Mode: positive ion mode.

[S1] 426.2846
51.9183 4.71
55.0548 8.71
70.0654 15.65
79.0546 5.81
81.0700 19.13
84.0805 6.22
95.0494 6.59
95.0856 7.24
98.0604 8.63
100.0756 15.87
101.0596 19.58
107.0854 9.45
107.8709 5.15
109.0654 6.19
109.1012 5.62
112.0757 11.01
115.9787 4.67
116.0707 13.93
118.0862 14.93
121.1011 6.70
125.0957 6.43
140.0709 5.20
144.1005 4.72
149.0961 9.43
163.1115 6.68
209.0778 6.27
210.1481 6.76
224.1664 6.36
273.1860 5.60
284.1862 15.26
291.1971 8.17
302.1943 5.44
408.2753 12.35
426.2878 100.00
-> Ion formula C23H40NO6+; adduct and structure open. Elutes at 3.8 min.
Assigned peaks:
- m/z 426.2878 C23H40NO6+ precursor
- m/z 408.2753 C23H38NO5+ (H2O lost)
- m/z 284.1862 C15H26NO4+ (C8H14O2 lost)
- m/z 210.1481 C12H20NO2+
- m/z 163.1115 C11H15O+
- m/z 149.0961 C10H13O+
- m/z 140.0709 C7H10NO2+
- m/z 125.0957 C8H13O+
- m/z 121.1011 C9H13+
- m/z 118.0862 C5H12NO2+
- m/z 116.0707 C5H10NO2+
- m/z 112.0757 C6H10NO+
- m/z 109.1012 C8H13+
- m/z 109.0654 C7H9O+
- m/z 107.0854 C8H11+
- m/z 101.0596 C5H9O2+
- m/z 100.0756 C5H10NO+
- m/z 98.0604 C5H8NO+
- m/z 95.0856 C7H11+
- m/z 95.0494 C6H7O+
- m/z 84.0805 C5H10N+
- m/z 81.0700 C6H9+
- m/z 79.0546 C6H7+
- m/z 70.0654 C4H8N+
- m/z 55.0548 C4H7+

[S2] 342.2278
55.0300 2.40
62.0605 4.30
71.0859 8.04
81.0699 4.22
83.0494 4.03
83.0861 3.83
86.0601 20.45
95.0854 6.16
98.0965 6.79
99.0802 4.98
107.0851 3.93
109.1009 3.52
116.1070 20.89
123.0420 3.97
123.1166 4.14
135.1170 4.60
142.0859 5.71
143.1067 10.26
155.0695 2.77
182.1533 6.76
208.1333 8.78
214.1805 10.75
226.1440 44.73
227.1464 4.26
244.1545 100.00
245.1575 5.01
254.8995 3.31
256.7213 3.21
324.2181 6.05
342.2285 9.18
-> Tentative composition C18H32NO5+. Elutes at 4.1 min.
Assigned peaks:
- m/z 342.2285 C18H32NO5+ precursor
- m/z 244.1545 C12H22NO4+ (C6H10O lost)
- m/z 226.1440 C12H20NO3+ (C6H12O2 lost)
- m/z 214.1805 C12H24NO2+ (C6H8O3 lost)
- m/z 208.1333 C12H18NO2+ (C6H14O3 lost)
- m/z 182.1533 C11H20NO+ (C7H12O4 lost)
- m/z 143.1067 C8H15O2+ (C10H17NO3 lost)
- m/z 142.0859 C7H12NO2+
- m/z 135.1170 C10H15+
- m/z 123.1166 C9H15+
- m/z 116.1070 C6H14NO+
- m/z 99.0802 C6H11O+
- m/z 98.0965 C6H12N+
- m/z 95.0854 C7H11+
- m/z 86.0601 C4H8NO+
- m/z 83.0494 C5H7O+
- m/z 81.0699 C6H9+
- m/z 71.0859 C5H11+
- m/z 62.0605 C2H8NO+

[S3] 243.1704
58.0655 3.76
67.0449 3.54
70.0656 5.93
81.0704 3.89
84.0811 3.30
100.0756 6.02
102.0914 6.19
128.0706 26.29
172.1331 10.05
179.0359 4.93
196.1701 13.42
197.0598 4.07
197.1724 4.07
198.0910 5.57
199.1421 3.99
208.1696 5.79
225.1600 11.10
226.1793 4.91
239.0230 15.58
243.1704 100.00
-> Ion formula C12H23N2O3+; adduct and structure open. Elutes at 2.6 min.
Assigned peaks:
- m/z 243.1704 C12H23N2O3+ precursor
- m/z 225.1600 C12H21N2O2+ (H2O lost)
- m/z 172.1331 C9H18NO2+ (C3H5NO lost)
- m/z 128.0706 C6H10NO2+ (C6H13NO lost)
- m/z 102.0914 C5H12NO+ (C7H11NO2 lost)
- m/z 100.0756 C5H10NO+ (C7H13NO2 lost)
- m/z 84.0811 C5H10N+ (C7H13NO3 lost)
- m/z 81.0704 C6H9+ (C6H14N2O3 lost)
- m/z 70.0656 C4H8N+ (C8H15NO3 lost)
- m/z 58.0655 C3H8N+ (C9H15NO3 lost)

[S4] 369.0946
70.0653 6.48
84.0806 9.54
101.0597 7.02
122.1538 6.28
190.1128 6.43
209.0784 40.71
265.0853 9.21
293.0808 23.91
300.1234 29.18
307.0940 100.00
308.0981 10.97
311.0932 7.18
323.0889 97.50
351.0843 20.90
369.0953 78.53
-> Ion C18H18NaO7+, likely [M+Na]+ of C18H18O7; structure open. Elutes at 3.0 min.
Assigned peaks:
- m/z 369.0953 C18H18NaO7+ precursor
- m/z 351.0843 C18H16NaO6+ (H2O lost)
- m/z 323.0889 C17H16NaO5+ (CH2O2 lost)
- m/z 307.0940 C17H16NaO4+ (CH2O3 lost)
- m/z 293.0808 C18H13O4+ (H5NaO3 lost)
- m/z 265.0853 C17H13O3+ (CH5NaO4 lost)
- m/z 101.0597 C5H9O2+

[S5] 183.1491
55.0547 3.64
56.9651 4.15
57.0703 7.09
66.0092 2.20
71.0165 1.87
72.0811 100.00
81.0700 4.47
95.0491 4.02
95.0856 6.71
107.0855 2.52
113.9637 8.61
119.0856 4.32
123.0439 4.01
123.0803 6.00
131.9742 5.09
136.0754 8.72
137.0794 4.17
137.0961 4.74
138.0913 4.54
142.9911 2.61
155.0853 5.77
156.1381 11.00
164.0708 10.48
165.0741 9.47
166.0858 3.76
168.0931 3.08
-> Ion formula C10H19N2O+; adduct and structure open. Elutes at 3.3 min.
Assigned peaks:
- m/z 156.1381 C9H18NO+ (HCN lost)
- m/z 138.0913 C8H12NO+ (C2H7N lost)
- m/z 137.0961 C9H13O+ (CH6N2 lost)
- m/z 123.0803 C8H11O+ (C2H8N2 lost)
- m/z 119.0856 C9H11+ (CH8N2O lost)
- m/z 95.0856 C7H11+ (C3H8N2O lost)
- m/z 95.0491 C6H7O+ (C4H12N2 lost)
- m/z 81.0700 C6H9+ (C4H10N2O lost)
- m/z 72.0811 C4H10N+ (C6H9NO lost)
- m/z 57.0703 C4H9+ (C6H10N2O lost)

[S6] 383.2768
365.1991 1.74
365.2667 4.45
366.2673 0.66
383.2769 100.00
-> Ion C20H40NaO5+, likely [M+Na]+ of C20H40O5; structure open. Elutes at 3.7 min.
Assigned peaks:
- m/z 383.2769 C20H40NaO5+ precursor
- m/z 365.2667 C20H38NaO4+ (H2O lost)

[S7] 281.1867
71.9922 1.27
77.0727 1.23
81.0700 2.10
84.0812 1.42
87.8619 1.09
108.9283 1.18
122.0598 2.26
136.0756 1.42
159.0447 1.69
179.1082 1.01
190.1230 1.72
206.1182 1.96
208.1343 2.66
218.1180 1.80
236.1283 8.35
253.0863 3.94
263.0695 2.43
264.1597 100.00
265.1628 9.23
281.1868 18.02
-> Ion formula C15H25N2O3+; adduct and structure open. Elutes at 3.1 min.
Assigned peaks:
- m/z 281.1868 C15H25N2O3+ precursor
- m/z 264.1597 C15H22NO3+ (NH3 lost)
- m/z 236.1283 C13H18NO3+ (C2H7N lost)

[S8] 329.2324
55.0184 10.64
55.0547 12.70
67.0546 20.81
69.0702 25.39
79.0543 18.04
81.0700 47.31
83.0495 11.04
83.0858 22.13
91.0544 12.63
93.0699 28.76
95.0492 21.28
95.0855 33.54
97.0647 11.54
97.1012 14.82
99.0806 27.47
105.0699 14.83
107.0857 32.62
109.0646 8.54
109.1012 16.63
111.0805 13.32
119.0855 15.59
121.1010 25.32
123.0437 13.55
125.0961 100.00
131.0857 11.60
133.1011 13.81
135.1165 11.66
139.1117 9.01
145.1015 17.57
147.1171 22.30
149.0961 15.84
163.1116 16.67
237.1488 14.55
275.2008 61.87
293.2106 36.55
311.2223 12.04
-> Ion formula C18H33O5+; adduct and structure open. Elutes at 3.5 min.
Assigned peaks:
- m/z 311.2223 C18H31O4+ (H2O lost)
- m/z 293.2106 C18H29O3+ (2 H2O lost)
- m/z 275.2008 C18H27O2+ (3 H2O lost)
- m/z 163.1116 C11H15O+ (C7H18O4 lost)
- m/z 149.0961 C10H13O+ (C8H20O4 lost)
- m/z 147.1171 C11H15+ (C7H18O5 lost)
- m/z 145.1015 C11H13+ (C7H20O5 lost)
- m/z 139.1117 C9H15O+ (C9H18O4 lost)
- m/z 135.1165 C10H15+ (C8H18O5 lost)
- m/z 133.1011 C10H13+ (C8H20O5 lost)
- m/z 131.0857 C10H11+ (C8H22O5 lost)
- m/z 125.0961 C8H13O+
- m/z 123.0437 C7H7O2+
- m/z 121.1010 C9H13+
- m/z 119.0855 C9H11+
- m/z 111.0805 C7H11O+
- m/z 109.1012 C8H13+
- m/z 109.0646 C7H9O+
- m/z 107.0857 C8H11+
- m/z 105.0699 C8H9+
- m/z 99.0806 C6H11O+
- m/z 97.1012 C7H13+
- m/z 97.0647 C6H9O+
- m/z 95.0855 C7H11+
- m/z 95.0492 C6H7O+
- m/z 93.0699 C7H9+
- m/z 91.0544 C7H7+
- m/z 83.0858 C6H11+
- m/z 83.0495 C5H7O+
- m/z 81.0700 C6H9+
- m/z 79.0543 C6H7+
- m/z 69.0702 C5H9+
- m/z 67.0546 C5H7+
- m/z 55.0547 C4H7+
- m/z 55.0184 C3H3O+

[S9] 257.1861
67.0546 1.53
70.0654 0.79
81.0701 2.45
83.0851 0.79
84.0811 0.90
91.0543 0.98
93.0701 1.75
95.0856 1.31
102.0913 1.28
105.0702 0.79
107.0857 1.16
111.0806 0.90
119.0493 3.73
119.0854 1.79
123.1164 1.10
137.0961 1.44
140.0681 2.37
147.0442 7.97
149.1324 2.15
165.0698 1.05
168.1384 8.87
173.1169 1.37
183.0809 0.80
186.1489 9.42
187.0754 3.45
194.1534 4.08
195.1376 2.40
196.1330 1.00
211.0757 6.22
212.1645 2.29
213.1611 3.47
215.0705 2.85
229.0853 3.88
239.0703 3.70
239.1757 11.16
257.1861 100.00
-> Ion formula C13H25N2O3+; adduct and structure open. Elutes at 3.0 min.
Assigned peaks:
- m/z 257.1861 C13H25N2O3+ precursor
- m/z 239.1757 C13H23N2O2+ (H2O lost)
- m/z 212.1645 C12H22NO2+ (CH3NO lost)
- m/z 196.1330 C11H18NO2+ (C2H7NO lost)
- m/z 195.1376 C12H19O2+ (CH6N2O lost)
- m/z 194.1534 C12H20NO+ (CH5NO2 lost)
- m/z 186.1489 C10H20NO2+ (C3H5NO lost)
- m/z 173.1169 C9H17O3+ (C4H8N2 lost)
- m/z 168.1384 C10H18NO+ (C3H7NO2 lost)
- m/z 149.1324 C11H17+ (C2H8N2O3 lost)
- m/z 137.0961 C9H13O+ (C4H12N2O2 lost)
- m/z 123.1164 C9H15+ (C4H10N2O3 lost)
- m/z 119.0854 C9H11+ (C4H14N2O3 lost)
- m/z 119.0493 C8H7O+ (C5H18N2O2 lost)
- m/z 111.0806 C7H11O+ (C6H14N2O2 lost)
- m/z 107.0857 C8H11+ (C5H14N2O3 lost)
- m/z 105.0702 C8H9+ (C5H16N2O3 lost)
- m/z 102.0913 C5H12NO+ (C8H13NO2 lost)
- m/z 95.0856 C7H11+ (C6H14N2O3 lost)
- m/z 93.0701 C7H9+ (C6H16N2O3 lost)
- m/z 91.0543 C7H7+ (C6H18N2O3 lost)
- m/z 84.0811 C5H10N+ (C8H15NO3 lost)
- m/z 83.0851 C6H11+ (C7H14N2O3 lost)
- m/z 81.0701 C6H9+ (C7H16N2O3 lost)
- m/z 70.0654 C4H8N+ (C9H17NO3 lost)
- m/z 67.0546 C5H7+ (C8H18N2O3 lost)

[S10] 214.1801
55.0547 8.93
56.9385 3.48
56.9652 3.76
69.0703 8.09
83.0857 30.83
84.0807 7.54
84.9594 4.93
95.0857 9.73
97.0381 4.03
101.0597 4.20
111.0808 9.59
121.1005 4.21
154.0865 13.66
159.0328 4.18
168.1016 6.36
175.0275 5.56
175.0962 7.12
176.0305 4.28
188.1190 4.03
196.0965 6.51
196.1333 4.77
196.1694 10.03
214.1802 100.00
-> Ion formula C12H24NO2+; adduct and structure open. Elutes at 2.7 min.
Assigned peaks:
- m/z 214.1802 C12H24NO2+ precursor
- m/z 196.1694 C12H22NO+ (H2O lost)
- m/z 121.1005 C9H13+ (C3H11NO2 lost)
- m/z 111.0808 C7H11O+ (C5H13NO lost)
- m/z 101.0597 C5H9O2+ (C7H15N lost)
- m/z 95.0857 C7H11+ (C5H13NO2 lost)
- m/z 84.0807 C5H10N+ (C7H14O2 lost)
- m/z 83.0857 C6H11+ (C6H13NO2 lost)
- m/z 69.0703 C5H9+ (C7H15NO2 lost)
- m/z 55.0547 C4H7+ (C8H17NO2 lost)

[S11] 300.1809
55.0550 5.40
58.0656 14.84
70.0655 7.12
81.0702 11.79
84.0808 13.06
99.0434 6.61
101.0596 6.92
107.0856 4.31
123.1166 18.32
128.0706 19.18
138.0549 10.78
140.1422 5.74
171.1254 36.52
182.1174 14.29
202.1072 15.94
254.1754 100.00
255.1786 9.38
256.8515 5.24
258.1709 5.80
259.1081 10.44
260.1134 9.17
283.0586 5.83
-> Tentative composition C15H26NO5+. Elutes at 2.5 min.
Assigned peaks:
- m/z 258.1709 C13H24NO4+ (C2H2O lost)
- m/z 254.1754 C14H24NO3+ (CH2O2 lost)
- m/z 202.1072 C9H16NO4+ (C6H10O lost)
- m/z 182.1174 C10H16NO2+ (C5H10O3 lost)
- m/z 138.0549 C7H8NO2+ (C8H18O3 lost)
- m/z 128.0706 C6H10NO2+ (C9H16O3 lost)
- m/z 123.1166 C9H15+ (C6H11NO5 lost)
- m/z 107.0856 C8H11+ (C7H15NO5 lost)
- m/z 101.0596 C5H9O2+ (C10H17NO3 lost)
- m/z 99.0434 C5H7O2+
- m/z 84.0808 C5H10N+
- m/z 81.0702 C6H9+
- m/z 70.0655 C4H8N+
- m/z 58.0656 C3H8N+
- m/z 55.0550 C4H7+

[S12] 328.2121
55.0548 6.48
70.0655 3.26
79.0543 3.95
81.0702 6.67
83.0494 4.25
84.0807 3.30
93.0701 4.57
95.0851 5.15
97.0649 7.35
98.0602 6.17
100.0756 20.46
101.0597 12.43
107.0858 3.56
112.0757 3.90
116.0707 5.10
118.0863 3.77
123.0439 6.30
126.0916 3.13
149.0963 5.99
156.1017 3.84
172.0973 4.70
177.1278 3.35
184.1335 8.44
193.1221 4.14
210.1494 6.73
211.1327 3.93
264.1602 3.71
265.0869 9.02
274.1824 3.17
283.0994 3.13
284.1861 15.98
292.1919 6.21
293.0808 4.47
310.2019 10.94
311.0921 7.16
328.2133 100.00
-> Tentative composition C17H30NO5+. Elutes at 2.8 min.
Assigned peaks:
- m/z 328.2133 C17H30NO5+ precursor
- m/z 310.2019 C17H28NO4+ (H2O lost)
- m/z 284.1861 C15H26NO4+ (C2H4O lost)
- m/z 264.1602 C15H22NO3+ (C2H8O2 lost)
- m/z 211.1327 C12H19O3+ (C5H11NO2 lost)
- m/z 210.1494 C12H20NO2+ (C5H10O3 lost)
- m/z 193.1221 C12H17O2+ (C5H13NO3 lost)
- m/z 184.1335 C10H18NO2+ (C7H12O3 lost)
- m/z 177.1278 C12H17O+ (C5H13NO4 lost)
- m/z 172.0973 C8H14NO3+ (C9H16O2 lost)
- m/z 156.1017 C8H14NO2+ (C9H16O3 lost)
- m/z 149.0963 C10H13O+ (C7H17NO4 lost)
- m/z 126.0916 C7H12NO+
- m/z 123.0439 C7H7O2+
- m/z 118.0863 C5H12NO2+
- m/z 116.0707 C5H10NO2+
- m/z 112.0757 C6H10NO+
- m/z 107.0858 C8H11+
- m/z 101.0597 C5H9O2+
- m/z 100.0756 C5H10NO+
- m/z 98.0602 C5H8NO+
- m/z 97.0649 C6H9O+
- m/z 95.0851 C7H11+
- m/z 93.0701 C7H9+
- m/z 84.0807 C5H10N+
- m/z 83.0494 C5H7O+
- m/z 81.0702 C6H9+
- m/z 79.0543 C6H7+
- m/z 70.0655 C4H8N+
- m/z 55.0548 C4H7+

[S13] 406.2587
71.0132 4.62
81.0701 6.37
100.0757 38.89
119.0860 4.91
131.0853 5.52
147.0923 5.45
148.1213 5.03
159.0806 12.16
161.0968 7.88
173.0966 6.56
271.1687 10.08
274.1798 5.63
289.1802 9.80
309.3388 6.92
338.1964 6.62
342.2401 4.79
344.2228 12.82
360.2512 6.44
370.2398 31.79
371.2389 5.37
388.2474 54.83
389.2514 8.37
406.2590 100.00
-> Ion formula C23H36NO5+; adduct and structure open. Elutes at 4.4 min.
Assigned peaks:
- m/z 406.2590 C23H36NO5+ precursor
- m/z 388.2474 C23H34NO4+ (H2O lost)
- m/z 344.2228 C21H30NO3+ (C2H6O2 lost)
- m/z 338.1964 C18H28NO5+ (C5H8 lost)
- m/z 289.1802 C18H25O3+ (C5H11NO2 lost)
- m/z 274.1798 C17H24NO2+ (C6H12O3 lost)
- m/z 271.1687 C18H23O2+ (C5H13NO3 lost)
- m/z 173.0966 C12H13O+
- m/z 161.0968 C11H13O+
- m/z 159.0806 C11H11O+
- m/z 131.0853 C10H11+
- m/z 119.0860 C9H11+
- m/z 100.0757 C5H10NO+
- m/z 81.0701 C6H9+
- m/z 71.0132 C3H3O2+

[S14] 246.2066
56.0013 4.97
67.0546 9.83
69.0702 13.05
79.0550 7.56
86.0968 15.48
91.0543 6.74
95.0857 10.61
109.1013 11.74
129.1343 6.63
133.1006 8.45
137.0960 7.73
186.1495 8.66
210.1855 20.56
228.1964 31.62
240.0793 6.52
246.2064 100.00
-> Tentative composition C13H28NO3+. Elutes at 2.7 min.
Assigned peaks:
- m/z 246.2064 C13H28NO3+ precursor
- m/z 228.1964 C13H26NO2+ (H2O lost)
- m/z 210.1855 C13H24NO+ (2 H2O lost)
- m/z 186.1495 C10H20NO2+ (C3H8O lost)
- m/z 133.1006 C10H13+ (C3H15NO3 lost)
- m/z 109.1013 C8H13+ (C5H15NO3 lost)
- m/z 95.0857 C7H11+ (C6H17NO3 lost)
- m/z 91.0543 C7H7+ (C6H21NO3 lost)
- m/z 86.0968 C5H12N+ (C8H16O3 lost)
- m/z 79.0550 C6H7+ (C7H21NO3 lost)
- m/z 69.0702 C5H9+ (C8H19NO3 lost)
- m/z 67.0546 C5H7+ (C8H21NO3 lost)

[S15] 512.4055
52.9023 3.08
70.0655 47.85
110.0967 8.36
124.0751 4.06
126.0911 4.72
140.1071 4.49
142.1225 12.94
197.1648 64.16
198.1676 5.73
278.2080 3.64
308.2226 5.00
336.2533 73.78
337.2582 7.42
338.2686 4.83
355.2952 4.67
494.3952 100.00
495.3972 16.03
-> Ion C28H54N3O5+; neutral C28H53N3O5, RDBE 4; structure open. Elutes at 4.4 min.
Assigned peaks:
- m/z 494.3952 C28H52N3O4+ (H2O lost)
- m/z 355.2952 C20H39N2O3+ (C8H15NO2 lost)
- m/z 338.2686 C20H36NO3+ (C8H18N2O2 lost)
- m/z 336.2533 C20H34NO3+ (C8H20N2O2 lost)
- m/z 308.2226 C18H30NO3+
- m/z 197.1648 C11H21N2O+
- m/z 142.1225 C8H16NO+
- m/z 140.1071 C8H14NO+
- m/z 126.0911 C7H12NO+
- m/z 124.0751 C7H10NO+
- m/z 110.0967 C7H12N+
- m/z 70.0655 C4H8N+

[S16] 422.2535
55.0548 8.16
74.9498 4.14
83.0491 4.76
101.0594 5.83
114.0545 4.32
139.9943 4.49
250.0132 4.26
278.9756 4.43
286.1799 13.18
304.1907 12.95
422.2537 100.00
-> Ion formula C23H36NO6+; adduct and structure open. Elutes at 3.5 min.
Assigned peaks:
- m/z 422.2537 C23H36NO6+ precursor
- m/z 304.1907 C18H26NO3+ (C5H10O3 lost)
- m/z 286.1799 C18H24NO2+ (C5H12O4 lost)
- m/z 114.0545 C5H8NO2+
- m/z 101.0594 C5H9O2+
- m/z 83.0491 C5H7O+
- m/z 55.0548 C4H7+

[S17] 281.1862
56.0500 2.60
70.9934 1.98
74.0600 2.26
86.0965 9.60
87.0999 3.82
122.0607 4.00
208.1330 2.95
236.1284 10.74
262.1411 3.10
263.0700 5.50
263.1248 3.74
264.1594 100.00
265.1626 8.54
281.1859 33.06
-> Ion formula C15H25N2O3+; adduct and structure open. Elutes at 2.5 min.
Assigned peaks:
- m/z 281.1859 C15H25N2O3+ precursor
- m/z 264.1594 C15H22NO3+ (NH3 lost)
- m/z 236.1284 C13H18NO3+ (C2H7N lost)
- m/z 86.0965 C5H12N+ (C10H13NO3 lost)
Structure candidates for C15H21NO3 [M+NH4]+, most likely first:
- Hydroxypethidine, CCOC(=O)C1(c2cccc(O)c2)CCN(C)CC1 17%
- something else 83%

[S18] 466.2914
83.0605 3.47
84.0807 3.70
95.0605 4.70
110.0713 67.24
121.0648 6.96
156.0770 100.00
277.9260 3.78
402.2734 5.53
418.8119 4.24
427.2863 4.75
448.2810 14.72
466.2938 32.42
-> Ion C24H40N3O6+, likely [M+H]+ of C24H39N3O6; structure open. Elutes at 3.3 min.
Assigned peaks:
- m/z 466.2938 C24H40N3O6+ precursor
- m/z 448.2810 C24H38N3O5+ (H2O lost)
- m/z 156.0770 C6H10N3O2+
- m/z 121.0648 C8H9O+
- m/z 110.0713 C5H8N3+
- m/z 95.0605 C5H7N2+

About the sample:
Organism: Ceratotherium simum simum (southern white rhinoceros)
Mass spectrometer: Q Exactive
Sample metadata: latitude and longitude as deposited: 32.88 N, 117.23 W; extract: methanol-water (1:1); method: C18 reverse phase, positive ESI, Q Exactive; health: healthy; setting: zoo; material: feces; sex: female
Data set: SD Zoo - Rhino fecal samples 2019
Tags: Rhino, fecal
